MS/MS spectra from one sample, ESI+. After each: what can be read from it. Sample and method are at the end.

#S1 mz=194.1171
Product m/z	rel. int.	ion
58.0652	16	C3H8N+
81.0334	6	C5H5O+
91.0541	5	C7H7+
98.0597	6	C5H8NO+ (C6H8O lost)
98.0962	9	C6H12N+ (C5H4O2 lost)
105.0695	6	C8H9+ (C3H7NO2 lost)
107.0489	12	C7H7O+ (C4H9NO lost)
120.0806	22	C8H10N+ (C3H6O2 lost)
135.0437	66	C8H7O2+ (C3H9N lost)
148.0757	8	C9H10NO+ (C2H6O lost)
148.1114	5	C10H14N+ (CH2O2 lost)
153.0410	5
166.0853	9	C9H12NO2+ (C2H4 lost)
194.1170	100	C11H16NO2+ (precursor)
Identity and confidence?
The ion is C11H16NO2+. Confidence 1.00. It comes off at 3.6 min.

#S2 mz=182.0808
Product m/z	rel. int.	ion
83.0491	14	C5H7O+ (C4H5NO2 lost)
91.0543	18	C7H7+ (C2H5NO3 lost)
108.0807	12	C7H10N+ (C2H2O3 lost)
111.0439	40	C6H7O2+ (C3H5NO lost)
119.0490	27	C8H7O+ (CH5NO2 lost)
122.0597	12	C7H8NO+ (C2H4O2 lost)
123.0437	35	C7H7O2+ (C2H5NO lost)
136.0757	100	C8H10NO+ (CH2O2 lost)
139.9880	12
140.0703	12	C7H10NO2+ (C2H2O lost)
154.0859	20	C8H12NO2+ (CO lost)
164.0697	24	C9H10NO2+ (H2O lost)
165.0544	26	C9H9O3+ (NH3 lost)
182.0808	51	C9H12NO3+ (precursor)
Which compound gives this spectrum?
Ion C9H12NO3+, likely [M+H]+ of C9H11NO3; structure open. Confidence 0.70. It comes off at 3.6 min.
Chance of each structure for C9H11NO3 [M+H]+: Tyrosine, NC(Cc1ccc(O)cc1)C(=O)O 22%; none of these 78%

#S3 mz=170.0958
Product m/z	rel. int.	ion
59.0605	1
65.0386	1	C5H5+
84.0442	1
92.0493	16	C6H6N+ (C6H6 lost)
93.0571	24	C6H7N+•
110.0599	1
114.0546	1
124.0763	1
124.0865	1
134.0598	1
152.0706	4
153.0695	1	C12H9+ (NH3 lost)
170.0959	100	C12H12N+ (precursor)
What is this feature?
The ion is C12H12N+. Class: Benzene and substituted derivatives. Confidence 1.00. It comes off at 3.7 min.

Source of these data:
Organism or sample type: Mus musculus
Acquired on: Q Exactive
Run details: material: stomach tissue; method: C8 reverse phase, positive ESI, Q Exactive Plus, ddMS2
Title: Mice GIMap Stomach Positive
Accession: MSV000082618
